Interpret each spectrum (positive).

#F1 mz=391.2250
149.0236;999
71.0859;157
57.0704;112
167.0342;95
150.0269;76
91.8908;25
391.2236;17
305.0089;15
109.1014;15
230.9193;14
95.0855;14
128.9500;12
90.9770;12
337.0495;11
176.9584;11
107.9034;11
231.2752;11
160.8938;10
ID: Composition C24H32NaO3+; not identified further. This ion alone may not settle the call. Retention 5.2 min.
Peak assignments: m/z 57.0704 C4H9+ | m/z 71.0859 C5H11+ | m/z 149.0236 C8H5O3+ | m/z 391.2236 precursor

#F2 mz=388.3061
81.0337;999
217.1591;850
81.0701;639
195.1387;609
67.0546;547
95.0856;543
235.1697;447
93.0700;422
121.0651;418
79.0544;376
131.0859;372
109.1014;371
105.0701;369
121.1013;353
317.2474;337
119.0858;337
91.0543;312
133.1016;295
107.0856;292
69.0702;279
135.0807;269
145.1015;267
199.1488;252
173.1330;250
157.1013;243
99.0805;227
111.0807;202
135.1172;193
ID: C21H42NO5+; most likely C21H38O5 as [M+NH4]+. No structure assigned. Class: Fatty Acyls. Retention 4.5 min.
Peak assignments: m/z 67.0546 C5H7+ | m/z 69.0702 C5H9+ | m/z 79.0544 C6H7+ | m/z 81.0337 C5H5O+ | m/z 81.0701 C6H9+ | m/z 91.0543 C7H7+ | m/z 93.0700 C7H9+ | m/z 95.0856 C7H11+ | m/z 99.0805 C6H11O+ | m/z 105.0701 C8H9+ | m/z 107.0856 C8H11+ | m/z 109.1014 C8H13+ | m/z 111.0807 C7H11O+ | m/z 119.0858 C9H11+ | m/z 121.0651 C8H9O+ | m/z 121.1013 C9H13+ | m/z 131.0859 C10H11+ | m/z 133.1016 C10H13+ | m/z 135.0807 C9H11O+ | m/z 135.1172 C10H15+ | m/z 145.1015 C11H13+ | m/z 157.1013 C12H13+ | m/z 173.1330 C13H17+ | m/z 195.1387 C12H19O2+ | m/z 199.1488 C15H19+ | m/z 317.2474 C21H33O2+

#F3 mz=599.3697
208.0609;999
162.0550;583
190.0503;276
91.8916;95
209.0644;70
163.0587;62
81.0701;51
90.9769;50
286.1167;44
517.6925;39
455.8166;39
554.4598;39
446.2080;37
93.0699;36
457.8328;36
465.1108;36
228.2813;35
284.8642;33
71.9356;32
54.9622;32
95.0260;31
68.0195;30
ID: No confident match or formula. Retention 5.3 min.

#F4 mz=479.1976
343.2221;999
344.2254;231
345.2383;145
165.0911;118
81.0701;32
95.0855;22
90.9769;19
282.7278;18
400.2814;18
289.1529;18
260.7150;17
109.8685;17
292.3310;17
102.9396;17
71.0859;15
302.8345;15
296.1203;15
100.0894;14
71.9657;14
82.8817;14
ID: No confident match or formula. Retention 6.2 min.

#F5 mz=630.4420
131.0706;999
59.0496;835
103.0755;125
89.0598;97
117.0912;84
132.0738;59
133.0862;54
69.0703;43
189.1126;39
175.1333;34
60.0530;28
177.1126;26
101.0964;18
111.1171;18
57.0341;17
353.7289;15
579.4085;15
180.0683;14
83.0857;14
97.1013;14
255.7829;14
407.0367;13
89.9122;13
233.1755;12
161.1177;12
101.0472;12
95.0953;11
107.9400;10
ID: C30H64NO12+; most likely C30H60O12 as [M+NH4]+. No structure assigned. Retention 4.5 min.
Possible structures for C30H60O12 [M+NH4]+ (probability): CC(O)COC(C)COC(C)COC(C)COC(C)COC(C)COC(C)COC(C)COC(C)COC(C)C(=O)O (in silico) (11%) | CC(O)COC(C)COC(C)COC(C)COC(C)COC(C)COC(C)COC(C)COC(C)COCCC(=O)O (4%) | not listed (85%)
Peak assignments: m/z 59.0496 C3H7O+ | m/z 69.0703 C5H9+ | m/z 89.0598 C4H9O2+ | m/z 103.0755 C5H11O2+ | m/z 117.0912 C6H13O2+ | m/z 131.0706 C6H11O3+ | m/z 133.0862 C6H13O3+

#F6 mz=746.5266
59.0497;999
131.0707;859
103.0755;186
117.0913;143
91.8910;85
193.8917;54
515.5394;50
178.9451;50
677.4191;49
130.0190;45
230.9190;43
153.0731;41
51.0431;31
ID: C36H76NO14+; most likely C36H72O14 as [M+NH4]+. No structure assigned. Retention 5.0 min.
Possible structures for C36H72O14 [M+NH4]+ (probability): CC(O)COC(C)COC(C)COC(C)COC(C)COC(C)COC(C)COC(C)COC(C)COC(C)COC(C)COCCC(=O)O (16%) | not listed (84%)
Peak assignments: m/z 59.0497 C3H7O+ | m/z 103.0755 C5H11O2+ | m/z 117.0913 C6H13O2+ | m/z 131.0707 C6H11O3+

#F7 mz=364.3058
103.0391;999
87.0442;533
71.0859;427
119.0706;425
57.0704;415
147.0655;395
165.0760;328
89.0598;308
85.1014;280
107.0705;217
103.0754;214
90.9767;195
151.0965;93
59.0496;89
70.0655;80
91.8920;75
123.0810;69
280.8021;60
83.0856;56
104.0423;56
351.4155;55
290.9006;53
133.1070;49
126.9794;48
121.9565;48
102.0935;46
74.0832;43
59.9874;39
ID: C19H42NO5+; most likely C19H38O5 as [M+NH4]+. No structure assigned. Retention 6.2 min.
Possible structures for C19H38O5 [M+NH4]+ (probability): 2-[2-(2-tridecoxyethoxy)ethoxy]acetic acid, CCCCCCCCCCCCCOCCOCCOCC(=O)O (36%) | not listed (64%)
Peak assignments: m/z 57.0704 C4H9+ | m/z 59.0496 C3H7O+ | m/z 71.0859 C5H11+ | m/z 83.0856 C6H11+ | m/z 85.1014 C6H13+ | m/z 87.0442 C4H7O2+ | m/z 103.0391 C4H7O3+ | m/z 103.0754 C5H11O2+ | m/z 107.0705 C4H11O3+ | m/z 119.0706 C5H11O3+ | m/z 123.0810 C8H11O+ | m/z 147.0655 C6H11O4+ | m/z 151.0965 C6H15O4+ | m/z 165.0760 C6H13O5+

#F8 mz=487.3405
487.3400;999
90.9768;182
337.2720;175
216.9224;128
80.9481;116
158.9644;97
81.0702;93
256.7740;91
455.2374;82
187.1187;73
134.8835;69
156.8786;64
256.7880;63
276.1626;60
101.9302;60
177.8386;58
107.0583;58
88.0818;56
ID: Unknown. Retention 5.4 min.

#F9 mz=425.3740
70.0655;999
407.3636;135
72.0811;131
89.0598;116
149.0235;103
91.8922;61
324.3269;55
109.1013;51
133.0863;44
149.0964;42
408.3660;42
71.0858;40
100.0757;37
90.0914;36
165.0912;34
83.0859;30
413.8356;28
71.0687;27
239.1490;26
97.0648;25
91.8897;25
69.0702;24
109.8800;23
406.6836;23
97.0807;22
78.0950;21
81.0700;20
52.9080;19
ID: C25H49N2O3+; most likely C25H48N2O3 as [M+H]+. No structure assigned. Class: Carboxylic acids and derivatives. Retention 6.5 min.
Peak assignments: m/z 70.0655 C4H8N+ | m/z 72.0811 C4H10N+ | m/z 109.1013 C8H13+ | m/z 149.0964 C10H13O+ | m/z 324.3269 C21H42NO+ | m/z 407.3636 C25H47N2O2+

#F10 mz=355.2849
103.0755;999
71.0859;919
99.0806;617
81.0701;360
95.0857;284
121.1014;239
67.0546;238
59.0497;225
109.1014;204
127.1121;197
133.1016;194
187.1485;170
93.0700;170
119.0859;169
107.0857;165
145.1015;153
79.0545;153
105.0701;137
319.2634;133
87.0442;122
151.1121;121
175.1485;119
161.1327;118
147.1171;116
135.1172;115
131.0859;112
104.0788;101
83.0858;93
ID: C21H39O4+; most likely C21H38O4 as [M+H]+. No structure assigned. Retention 5.0 min.
Peak assignments: m/z 59.0497 C3H7O+ | m/z 67.0546 C5H7+ | m/z 71.0859 C5H11+ | m/z 79.0545 C6H7+ | m/z 81.0701 C6H9+ | m/z 83.0858 C6H11+ | m/z 87.0442 C4H7O2+ | m/z 93.0700 C7H9+ | m/z 95.0857 C7H11+ | m/z 99.0806 C6H11O+ | m/z 103.0755 C5H11O2+ | m/z 105.0701 C8H9+ | m/z 107.0857 C8H11+ | m/z 109.1014 C8H13+ | m/z 119.0859 C9H11+ | m/z 121.1014 C9H13+ | m/z 127.1121 C8H15O+ | m/z 131.0859 C10H11+ | m/z 133.1016 C10H13+ | m/z 135.1172 C10H15+ | m/z 145.1015 C11H13+ | m/z 147.1171 C11H15+ | m/z 151.1121 C10H15O+ | m/z 161.1327 C12H17+ | m/z 175.1485 C13H19+ | m/z 187.1485 C14H19+ | m/z 319.2634 C21H35O2+

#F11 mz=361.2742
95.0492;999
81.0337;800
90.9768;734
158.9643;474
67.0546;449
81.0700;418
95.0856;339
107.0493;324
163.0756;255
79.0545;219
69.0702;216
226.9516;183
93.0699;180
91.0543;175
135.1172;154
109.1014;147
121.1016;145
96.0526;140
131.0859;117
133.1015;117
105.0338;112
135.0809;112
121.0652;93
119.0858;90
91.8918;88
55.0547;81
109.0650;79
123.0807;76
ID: Composition C23H37O3+; not identified further. Retention 6.5 min.
Peak assignments: m/z 55.0547 C4H7+ | m/z 67.0546 C5H7+ | m/z 69.0702 C5H9+ | m/z 79.0545 C6H7+ | m/z 81.0337 C5H5O+ | m/z 81.0700 C6H9+ | m/z 91.0543 C7H7+ | m/z 93.0699 C7H9+ | m/z 95.0492 C6H7O+ | m/z 95.0856 C7H11+ | m/z 105.0338 C7H5O+ | m/z 107.0493 C7H7O+ | m/z 109.0650 C7H9O+ | m/z 109.1014 C8H13+ | m/z 119.0858 C9H11+ | m/z 121.0652 C8H9O+ | m/z 121.1016 C9H13+ | m/z 123.0807 C8H11O+ | m/z 131.0859 C10H11+ | m/z 133.1015 C10H13+ | m/z 135.0809 C9H11O+ | m/z 135.1172 C10H15+ | m/z 163.0756 C10H11O2+

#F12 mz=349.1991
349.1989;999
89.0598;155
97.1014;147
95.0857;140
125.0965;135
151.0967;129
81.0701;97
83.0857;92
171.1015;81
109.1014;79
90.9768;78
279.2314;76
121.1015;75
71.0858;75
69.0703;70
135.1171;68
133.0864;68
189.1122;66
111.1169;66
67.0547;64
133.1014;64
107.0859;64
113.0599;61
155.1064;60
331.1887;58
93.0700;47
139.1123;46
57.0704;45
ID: C18H30NaO5+; most likely C18H30O5 as [M+Na]+. No structure assigned. Retention 4.5 min.
Peak assignments: m/z 57.0704 C4H9+ | m/z 67.0547 C5H7+ | m/z 69.0703 C5H9+ | m/z 71.0858 C5H11+ | m/z 81.0701 C6H9+ | m/z 83.0857 C6H11+ | m/z 93.0700 C7H9+ | m/z 95.0857 C7H11+ | m/z 97.1014 C7H13+ | m/z 107.0859 C8H11+ | m/z 109.1014 C8H13+ | m/z 111.1169 C8H15+ | m/z 113.0599 C6H9O2+ | m/z 121.1015 C9H13+ | m/z 125.0965 C8H13O+ | m/z 133.1014 C10H13+ | m/z 135.1171 C10H15+ | m/z 139.1123 C9H15O+ | m/z 151.0967 C6H15O4+ | m/z 155.1064 C9H15O2+ | m/z 171.1015 C9H15O3+ | m/z 189.1122 C9H17O4+ | m/z 331.1887 C18H28NaO4+ | m/z 349.1989 precursor

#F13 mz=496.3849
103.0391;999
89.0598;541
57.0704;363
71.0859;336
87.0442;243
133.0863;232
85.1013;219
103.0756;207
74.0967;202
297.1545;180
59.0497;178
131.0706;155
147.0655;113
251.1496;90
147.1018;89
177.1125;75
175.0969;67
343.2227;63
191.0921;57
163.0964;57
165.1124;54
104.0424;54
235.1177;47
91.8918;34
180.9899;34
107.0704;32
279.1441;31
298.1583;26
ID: Composition C25H54NO8+; not identified further. Class: Carboxylic acids and derivatives. Retention 6.2 min.
Peak assignments: m/z 57.0704 C4H9+ | m/z 59.0497 C3H7O+ | m/z 71.0859 C5H11+ | m/z 85.1013 C6H13+ | m/z 87.0442 C4H7O2+ | m/z 89.0598 C4H9O2+ | m/z 103.0391 C4H7O3+ | m/z 103.0756 C5H11O2+ | m/z 131.0706 C6H11O3+ | m/z 133.0863 C6H13O3+ | m/z 147.0655 C6H11O4+ | m/z 147.1018 C7H15O3+ | m/z 163.0964 C7H15O4+ | m/z 165.1124 C7H17O4+ | m/z 175.0969 C8H15O4+ | m/z 177.1125 C8H17O4+ | m/z 191.0921 C8H15O5+ | m/z 235.1177 C10H19O6+ | m/z 251.1496 C11H23O6+ | m/z 297.1545 C12H25O8+

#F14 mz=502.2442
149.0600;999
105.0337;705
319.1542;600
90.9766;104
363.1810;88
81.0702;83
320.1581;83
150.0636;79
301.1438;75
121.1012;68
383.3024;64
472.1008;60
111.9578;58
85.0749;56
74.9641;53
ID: C27H36NO8+; most likely C27H32O8 as [M+NH4]+. No structure assigned. Retention 5.2 min.
Possible structures for C27H32O8 [M+NH4]+ (probability): O=C(CCCCCCCC(=O)OCCOC(=O)c1ccccc1)OCCOC(=O)c1ccccc1 (in silico) (17%) | not listed (83%)
Peak assignments: m/z 81.0702 C6H9+ | m/z 105.0337 C7H5O+ | m/z 121.1012 C9H13+ | m/z 149.0600 C9H9O2+ | m/z 301.1438 C18H21O4+ | m/z 319.1542 C18H23O5+ | m/z 363.1810 C20H27O6+

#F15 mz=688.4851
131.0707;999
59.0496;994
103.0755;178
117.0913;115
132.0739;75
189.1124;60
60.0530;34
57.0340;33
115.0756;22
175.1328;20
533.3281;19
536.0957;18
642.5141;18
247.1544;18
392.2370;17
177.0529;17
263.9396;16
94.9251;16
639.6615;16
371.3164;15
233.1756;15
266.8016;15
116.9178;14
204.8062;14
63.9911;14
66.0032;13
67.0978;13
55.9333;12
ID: C33H70NO13+; most likely C33H66O13 as [M+NH4]+. No structure assigned. Class: Organooxygen compounds. Retention 4.7 min.
Possible structures for C33H66O13 [M+NH4]+ (probability): CC(O)COC(C)COC(C)COC(C)COC(C)COC(C)COC(C)COC(C)COC(C)COC(C)COC(C)C(=O)O (in silico) (10%) | CC(O)COC(C)COC(C)COC(C)COC(C)COC(C)COC(C)COC(C)COC(C)COC(C)COCCC(=O)O (8%) | not listed (82%)
Peak assignments: m/z 59.0496 C3H7O+ | m/z 103.0755 C5H11O2+ | m/z 117.0913 C6H13O2+ | m/z 131.0707 C6H11O3+ | m/z 189.1124 C9H17O4+

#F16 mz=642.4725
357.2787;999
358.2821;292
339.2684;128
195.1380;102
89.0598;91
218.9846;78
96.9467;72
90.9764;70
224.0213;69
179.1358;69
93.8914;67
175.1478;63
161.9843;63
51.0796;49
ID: Unknown. Retention 6.3 min.

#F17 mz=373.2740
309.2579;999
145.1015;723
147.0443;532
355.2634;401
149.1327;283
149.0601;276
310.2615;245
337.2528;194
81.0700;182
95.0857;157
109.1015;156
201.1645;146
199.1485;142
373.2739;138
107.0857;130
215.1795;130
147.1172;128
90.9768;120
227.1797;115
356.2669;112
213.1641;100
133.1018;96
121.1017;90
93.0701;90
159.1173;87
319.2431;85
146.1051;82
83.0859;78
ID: Composition C24H37O3+; not identified further. Class: Steroids and steroid derivatives. Retention 4.7 min.
Peak assignments: m/z 81.0700 C6H9+ | m/z 83.0859 C6H11+ | m/z 93.0701 C7H9+ | m/z 95.0857 C7H11+ | m/z 107.0857 C8H11+ | m/z 109.1015 C8H13+ | m/z 121.1017 C9H13+ | m/z 133.1018 C10H13+ | m/z 145.1015 C11H13+ | m/z 147.0443 C9H7O2+ | m/z 147.1172 C11H15+ | m/z 149.0601 C9H9O2+ | m/z 149.1327 C11H17+ | m/z 159.1173 C12H15+ | m/z 199.1485 C15H19+ | m/z 201.1645 C15H21+ | m/z 213.1641 C16H21+ | m/z 215.1795 C16H23+ | m/z 227.1797 C17H23+ | m/z 309.2579 C23H33+ | m/z 319.2431 C24H31+ | m/z 337.2528 C24H33O+ | m/z 355.2634 C24H35O2+ | m/z 373.2739 precursor

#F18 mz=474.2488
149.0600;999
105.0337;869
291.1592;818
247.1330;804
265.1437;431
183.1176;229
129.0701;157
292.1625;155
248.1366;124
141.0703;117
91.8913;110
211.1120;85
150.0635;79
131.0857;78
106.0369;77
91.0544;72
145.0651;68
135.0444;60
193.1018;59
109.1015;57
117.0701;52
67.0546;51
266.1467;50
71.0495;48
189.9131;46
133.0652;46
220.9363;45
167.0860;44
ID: C26H36NO7+; most likely C26H32O7 as [M+NH4]+. No structure assigned. Retention 5.5 min.
Peak assignments: m/z 67.0546 C5H7+ | m/z 71.0495 C4H7O+ | m/z 91.0544 C7H7+ | m/z 105.0337 C7H5O+ | m/z 109.1015 C8H13+ | m/z 117.0701 C9H9+ | m/z 129.0701 C10H9+ | m/z 131.0857 C10H11+ | m/z 133.0652 C9H9O+ | m/z 135.0444 C8H7O2+ | m/z 141.0703 C11H9+ | m/z 145.0651 C10H9O+ | m/z 149.0600 C9H9O2+ | m/z 167.0860 C13H11+ | m/z 183.1176 C14H15+ | m/z 193.1018 C15H13+ | m/z 211.1120 C15H15O+ | m/z 247.1330 C15H19O3+ | m/z 265.1437 C15H21O4+ | m/z 291.1592 C17H23O4+

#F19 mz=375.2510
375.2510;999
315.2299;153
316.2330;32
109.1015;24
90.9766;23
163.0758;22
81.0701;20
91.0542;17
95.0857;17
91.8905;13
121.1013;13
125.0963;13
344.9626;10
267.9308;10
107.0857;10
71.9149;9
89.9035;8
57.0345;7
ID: C21H36NaO4+; most likely C21H36O4 as [M+Na]+. No structure assigned. Retention 4.8 min.
Peak assignments: m/z 57.0345 C3H5O+ | m/z 81.0701 C6H9+ | m/z 91.0542 C7H7+ | m/z 95.0857 C7H11+ | m/z 107.0857 C8H11+ | m/z 109.1015 C8H13+ | m/z 121.1013 C9H13+ | m/z 125.0963 C8H13O+ | m/z 163.0758 C10H11O2+ | m/z 315.2299 C19H32NaO2+ | m/z 375.2510 precursor

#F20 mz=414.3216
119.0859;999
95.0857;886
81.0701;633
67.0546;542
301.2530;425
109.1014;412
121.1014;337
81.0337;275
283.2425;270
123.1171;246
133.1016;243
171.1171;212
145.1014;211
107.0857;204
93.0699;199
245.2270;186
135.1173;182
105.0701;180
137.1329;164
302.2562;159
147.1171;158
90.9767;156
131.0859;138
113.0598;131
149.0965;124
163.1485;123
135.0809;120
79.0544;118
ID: C23H44NO5+; most likely C23H40O5 as [M+NH4]+. No structure assigned. Retention 5.5 min.
Peak assignments: m/z 67.0546 C5H7+ | m/z 79.0544 C6H7+ | m/z 81.0337 C5H5O+ | m/z 81.0701 C6H9+ | m/z 93.0699 C7H9+ | m/z 95.0857 C7H11+ | m/z 105.0701 C8H9+ | m/z 107.0857 C8H11+ | m/z 109.1014 C8H13+ | m/z 113.0598 C6H9O2+ | m/z 119.0859 C9H11+ | m/z 121.1014 C9H13+ | m/z 123.1171 C9H15+ | m/z 131.0859 C10H11+ | m/z 133.1016 C10H13+ | m/z 135.0809 C9H11O+ | m/z 135.1173 C10H15+ | m/z 137.1329 C10H17+ | m/z 145.1014 C11H13+ | m/z 147.1171 C11H15+ | m/z 149.0965 C10H13O+ | m/z 163.1485 C12H19+ | m/z 171.1171 C13H15+ | m/z 283.2425 C21H31+ | m/z 301.2530 C21H33O+

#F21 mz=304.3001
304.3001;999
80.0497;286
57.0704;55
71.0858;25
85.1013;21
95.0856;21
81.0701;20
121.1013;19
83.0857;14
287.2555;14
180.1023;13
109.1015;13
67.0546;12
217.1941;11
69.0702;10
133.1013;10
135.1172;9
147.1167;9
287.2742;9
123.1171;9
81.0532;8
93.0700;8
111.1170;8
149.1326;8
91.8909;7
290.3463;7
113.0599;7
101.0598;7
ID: Composition C21H38N+; not identified further. Class: Pyridines and derivatives. Retention 6.1 min.
Peak assignments: m/z 57.0704 C4H9+ | m/z 67.0546 C5H7+ | m/z 71.0858 C5H11+ | m/z 80.0497 C5H6N+ | m/z 81.0701 C6H9+ | m/z 83.0857 C6H11+ | m/z 85.1013 C6H13+ | m/z 95.0856 C7H11+ | m/z 109.1015 C8H13+ | m/z 121.1013 C9H13+ | m/z 304.3001 precursor

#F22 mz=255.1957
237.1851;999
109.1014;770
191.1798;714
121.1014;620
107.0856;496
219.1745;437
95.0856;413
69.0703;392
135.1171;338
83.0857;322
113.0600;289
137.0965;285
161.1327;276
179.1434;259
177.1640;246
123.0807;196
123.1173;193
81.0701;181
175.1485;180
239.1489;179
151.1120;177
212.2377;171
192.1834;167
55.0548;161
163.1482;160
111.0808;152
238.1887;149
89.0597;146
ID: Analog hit: 1-methyl-4-(6-methylhept-5-en-2-yl)-2,3-dioxabicyclo[2.2.2]oct-5-ene | CC(C)=CCCC(C)C12C=CC(C)(CC1)OO2 | [M+H]+ | delta +18.0106 | +H2O. Ion formula C15H27O3+. Treat the relationship as a lead only. Retention 4.6 min.
Peak assignments: m/z 55.0548 C4H7+ | m/z 69.0703 C5H9+ | m/z 81.0701 C6H9+ | m/z 83.0857 C6H11+ | m/z 95.0856 C7H11+ | m/z 107.0856 C8H11+ | m/z 109.1014 C8H13+ | m/z 111.0808 C7H11O+ | m/z 113.0600 C6H9O2+ | m/z 121.1014 C9H13+ | m/z 123.0807 C8H11O+ | m/z 123.1173 C9H15+ | m/z 135.1171 C10H15+ | m/z 137.0965 C9H13O+ | m/z 151.1120 C10H15O+ | m/z 161.1327 C12H17+ | m/z 175.1485 C13H19+ | m/z 177.1640 C13H21+ | m/z 179.1434 C12H19O+ | m/z 191.1798 C14H23+ | m/z 219.1745 C15H23O+ | m/z 237.1851 C15H25O2+

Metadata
Sample origin: Homo sapiens
Mass spectrometer: Q Exactive
Study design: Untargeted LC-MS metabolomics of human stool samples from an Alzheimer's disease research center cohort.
Sample: material: stool
Dataset: U19 Stanford ADRC Samples
Keywords: metabolomics, stool samples
